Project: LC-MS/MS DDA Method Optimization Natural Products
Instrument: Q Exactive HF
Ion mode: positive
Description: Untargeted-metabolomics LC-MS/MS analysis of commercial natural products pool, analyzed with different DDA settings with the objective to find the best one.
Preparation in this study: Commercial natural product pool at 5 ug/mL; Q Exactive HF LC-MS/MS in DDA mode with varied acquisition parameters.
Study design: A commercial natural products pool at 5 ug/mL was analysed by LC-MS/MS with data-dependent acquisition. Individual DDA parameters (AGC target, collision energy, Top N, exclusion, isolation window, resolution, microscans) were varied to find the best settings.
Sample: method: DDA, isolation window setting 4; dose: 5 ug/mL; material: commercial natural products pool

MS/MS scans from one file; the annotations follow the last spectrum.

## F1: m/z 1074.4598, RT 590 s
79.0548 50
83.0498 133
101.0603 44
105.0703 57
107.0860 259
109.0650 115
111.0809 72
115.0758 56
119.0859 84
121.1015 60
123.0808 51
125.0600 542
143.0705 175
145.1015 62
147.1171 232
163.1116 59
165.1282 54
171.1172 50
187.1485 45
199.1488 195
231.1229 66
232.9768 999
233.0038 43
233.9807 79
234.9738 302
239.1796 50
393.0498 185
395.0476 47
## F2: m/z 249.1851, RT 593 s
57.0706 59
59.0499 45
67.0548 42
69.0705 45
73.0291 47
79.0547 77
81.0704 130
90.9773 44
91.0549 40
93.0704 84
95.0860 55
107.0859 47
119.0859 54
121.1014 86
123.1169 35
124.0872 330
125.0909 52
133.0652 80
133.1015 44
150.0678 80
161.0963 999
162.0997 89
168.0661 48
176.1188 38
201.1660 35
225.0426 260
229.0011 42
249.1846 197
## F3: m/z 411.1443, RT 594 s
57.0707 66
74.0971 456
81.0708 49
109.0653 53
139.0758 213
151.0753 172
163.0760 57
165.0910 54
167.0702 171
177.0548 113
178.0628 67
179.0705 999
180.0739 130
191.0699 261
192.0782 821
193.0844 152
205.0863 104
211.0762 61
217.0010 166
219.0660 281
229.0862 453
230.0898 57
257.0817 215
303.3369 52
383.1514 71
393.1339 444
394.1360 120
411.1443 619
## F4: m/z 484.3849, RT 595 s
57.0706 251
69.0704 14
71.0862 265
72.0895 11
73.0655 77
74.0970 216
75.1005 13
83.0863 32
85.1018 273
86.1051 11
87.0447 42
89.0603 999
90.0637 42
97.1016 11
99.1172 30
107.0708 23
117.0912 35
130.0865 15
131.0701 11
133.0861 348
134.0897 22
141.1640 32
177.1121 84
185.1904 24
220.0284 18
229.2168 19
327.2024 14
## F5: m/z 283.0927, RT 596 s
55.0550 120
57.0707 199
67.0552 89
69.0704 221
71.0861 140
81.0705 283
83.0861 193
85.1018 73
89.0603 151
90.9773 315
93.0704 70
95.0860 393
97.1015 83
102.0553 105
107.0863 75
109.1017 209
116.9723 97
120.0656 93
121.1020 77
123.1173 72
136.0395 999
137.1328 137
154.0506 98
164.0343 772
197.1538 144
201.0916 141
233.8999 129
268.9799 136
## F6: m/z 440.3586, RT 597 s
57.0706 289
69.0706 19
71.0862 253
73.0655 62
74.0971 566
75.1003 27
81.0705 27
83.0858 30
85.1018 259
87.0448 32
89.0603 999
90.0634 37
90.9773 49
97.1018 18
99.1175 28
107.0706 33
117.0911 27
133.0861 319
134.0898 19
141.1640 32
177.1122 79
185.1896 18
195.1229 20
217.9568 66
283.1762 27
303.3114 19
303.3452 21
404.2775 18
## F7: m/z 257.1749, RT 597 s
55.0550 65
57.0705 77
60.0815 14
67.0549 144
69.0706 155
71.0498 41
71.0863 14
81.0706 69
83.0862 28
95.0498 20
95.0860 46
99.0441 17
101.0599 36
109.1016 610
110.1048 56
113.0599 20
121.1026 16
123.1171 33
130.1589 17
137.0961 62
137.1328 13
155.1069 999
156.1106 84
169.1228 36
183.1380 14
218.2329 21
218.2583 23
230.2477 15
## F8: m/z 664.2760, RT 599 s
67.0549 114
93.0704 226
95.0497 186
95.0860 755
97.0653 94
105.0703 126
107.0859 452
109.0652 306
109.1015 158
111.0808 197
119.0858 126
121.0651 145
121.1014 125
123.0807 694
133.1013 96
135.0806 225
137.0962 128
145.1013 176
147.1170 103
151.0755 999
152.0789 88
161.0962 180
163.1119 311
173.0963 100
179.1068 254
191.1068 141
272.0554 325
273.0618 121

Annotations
F1 (1074.4598): [M+NH4]+, C52H74Cl2O18, CCc1c(Cl)c(O)c(Cl)c(O)c1C(=O)OC1C(C)OC(OCC2=CC=CCC(O)C(C)=CC(CC)C(OC3OC(C)(C)C(OC(=O)C(C)C)C(O)C3O)C(C)=CC(C)=CCC(C(C)O)OC2=O)C(OC)C1O, Fidaxomicin [level 2] Regioisomers cannot be ruled out by MS2. Compound class: Phenylpropanoids and polyketides / Macrolides and analogues.
Peak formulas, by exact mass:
- 393.0498 = C16H19Cl2O7+
- 239.1796 = C18H23+
- 232.9768 = C9H7Cl2O3+
- 231.1229 = C11H19O5+
- 199.1488 = C15H19+
- 187.1485 = C14H19+
- 171.1172 = C13H15+
- 165.1282 = C11H17O+
- 163.1116 = C11H15O+
- 147.1171 = C11H15+
- 145.1015 = C11H13+
- 143.0705 = C7H11O3+
- 125.0600 = C7H9O2+
- 123.0808 = C8H11O+
- 121.1015 = C9H13+
- 119.0859 = C9H11+
- 115.0758 = C6H11O2+
- 111.0809 = C7H11O+
- 109.0650 = C7H9O+
- 107.0860 = C8H11+
- 105.0703 = C8H9+
- 101.0603 = C5H9O2+
- 83.0498 = C5H7O+
- 79.0548 = C6H7+
F2 (249.1851): Ion C16H25O2+, likely [M+H]+ of C16H24O2; structure open.
Peak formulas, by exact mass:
- 249.1846 = precursor
- 161.0963 = C11H13O+ loss of C5H12O
- 133.1015 = C10H13+ loss of C6H12O2
- 133.0652 = C9H9O+ loss of C7H16O
- 121.1014 = C9H13+ loss of C7H12O2
- 119.0859 = C9H11+ loss of C7H14O2
- 107.0859 = C8H11+ loss of C8H14O2
- 95.0860 = C7H11+ loss of C9H14O2
- 93.0704 = C7H9+ loss of C9H16O2
- 81.0704 = C6H9+ loss of C10H16O2
- 79.0547 = C6H7+ loss of C10H18O2
- 73.0291 = C3H5O2+ loss of C13H20
- 69.0705 = C5H9+ loss of C11H16O2
- 67.0548 = C5H7+ loss of C11H18O2
- 59.0499 = C3H7O+ loss of C13H18O
- 57.0706 = C4H9+ loss of C12H16O2
F3 (411.1443): Ion C23H23O7+, likely [M+H]+ of C23H22O7; structure open. Class: Isoflavonoids.
Ranked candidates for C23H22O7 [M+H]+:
- alpha-Toxicarol, COc1cc2c(cc1OC)C1C(=O)c3c(O)cc4c(c3OC1CO2)C=CC(C)(C)O4: 9%
- Sumatrol, C=C(C)C1Cc2c(cc(O)c3c2OC2COc4cc(OC)c(OC)cc4C2C3=O)O1: 6%
- not listed: 85%
Peak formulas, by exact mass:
- 411.1443 = precursor
- 393.1339 = C23H21O6+ loss of H2O
- 257.0817 = C15H13O4+ loss of C8H10O3
- 229.0862 = C14H13O3+ loss of C9H10O4
- 219.0660 = C12H11O4+ loss of C11H12O3
- 211.0762 = C14H11O2+
- 205.0863 = C12H13O3+
- 192.0782 = C11H12O3+•
- 191.0699 = C11H11O3+
- 179.0705 = C10H11O3+
- 177.0548 = C10H9O3+
- 167.0702 = C9H11O3+
- 165.0910 = C10H13O2+
- 163.0760 = C10H11O2+
- 151.0753 = C9H11O2+
- 139.0758 = C8H11O2+
- 109.0653 = C7H9O+
- 81.0708 = C6H9+
- 57.0707 = C4H9+
F4 (484.3849): Composition C24H54NO8+; not identified further. Class: Organooxygen compounds.
Peak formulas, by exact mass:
- 177.1121 = C8H17O4+
- 133.0861 = C6H13O3+
- 89.0603 = C4H9O2+
- 87.0447 = C4H7O2+
- 85.1018 = C6H13+
- 73.0655 = C4H9O+
- 71.0862 = C5H11+
- 57.0706 = C4H9+
F5 (283.0927): Ion C12H15N2O6+, likely [M+H]+ of C12H14N2O6; structure open.
Ranked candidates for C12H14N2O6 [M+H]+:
- N-(3-formamido-2-hydroxybenzoyl)-l-threonine, CC(O)C(NC(=O)c1cccc(NC=O)c1O)C(=O)O: 53%
- CC(OC(=O)c1cccc(NC=O)c1O)C(N)C(=O)O (in silico): 4%
- COC(=O)C(CO)NC(=O)c1cccc(NC=O)c1O: 4%
- not listed: 39%
Peak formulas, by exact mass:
- 164.0343 = C8H6NO3+ loss of C4H9NO3
- 154.0506 = C7H8NO3+ loss of C5H7NO3
- 136.0395 = C7H6NO2+ loss of C5H9NO4
- 123.1173 = C9H15+ loss of C3N2O6
- 121.1020 = C9H13+ loss of C3H2N2O6
- 120.0656 = C4H10NO3+ loss of C8H5NO3
- 109.1017 = C8H13+ loss of C4H2N2O6
- 107.0863 = C8H11+ loss of C4H4N2O6
- 102.0553 = C4H8NO2+ loss of C8H7NO4
- 95.0860 = C7H11+ loss of C5H4N2O6
- 93.0704 = C7H9+ loss of C5H6N2O6
- 89.0603 = C4H9O2+ loss of C8H6N2O4
- 83.0861 = C6H11+
- 81.0705 = C6H9+
- 71.0861 = C5H11+
- 69.0704 = C5H9+
- 67.0552 = C5H7+
- 57.0707 = C4H9+
- 55.0550 = C4H7+
F6 (440.3586): Composition C22H50NO7+; not identified further. Class: Organooxygen compounds.
Peak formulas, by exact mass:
- 177.1122 = C8H17O4+
- 133.0861 = C6H13O3+
- 89.0603 = C4H9O2+
- 85.1018 = C6H13+
- 73.0655 = C4H9O+
- 71.0862 = C5H11+
- 57.0706 = C4H9+
F7 (257.1749): Ion C14H25O4+, likely [M+H]+ of C14H24O4; structure open.
Peak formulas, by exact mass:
- 155.1069 = C9H15O2+ loss of C5H10O2
- 137.0961 = C9H13O+ loss of C5H12O3
- 109.1016 = C8H13+ loss of C6H12O4
- 95.0860 = C7H11+ loss of C7H14O4
- 81.0706 = C6H9+ loss of C8H16O4
- 71.0498 = C4H7O+ loss of C10H18O3
- 69.0706 = C5H9+ loss of C9H16O4
- 67.0549 = C5H7+ loss of C9H18O4
- 57.0705 = C4H9+
- 55.0550 = C4H7+
F8 (664.2760): Composition C36H42NO11+; not identified further.
Peak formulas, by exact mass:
- 273.0618 = C11H13O8+
- 272.0554 = C14H10NO5+
- 191.1068 = C12H15O2+
- 179.1068 = C11H15O2+
- 173.0963 = C12H13O+
- 163.1119 = C11H15O+
- 161.0962 = C11H13O+
- 151.0755 = C9H11O2+
- 147.1170 = C11H15+
- 145.1013 = C11H13+
- 137.0962 = C9H13O+
- 135.0806 = C9H11O+
- 133.1013 = C10H13+
- 123.0807 = C8H11O+
- 121.1014 = C9H13+
- 121.0651 = C8H9O+
- 119.0858 = C9H11+
- 111.0808 = C7H11O+
- 109.1015 = C8H13+
- 109.0652 = C7H9O+
- 107.0859 = C8H11+
- 105.0703 = C8H9+
- 97.0653 = C6H9O+
- 95.0860 = C7H11+
- 95.0497 = C6H7O+
- 93.0704 = C7H9+
- 67.0549 = C5H7+
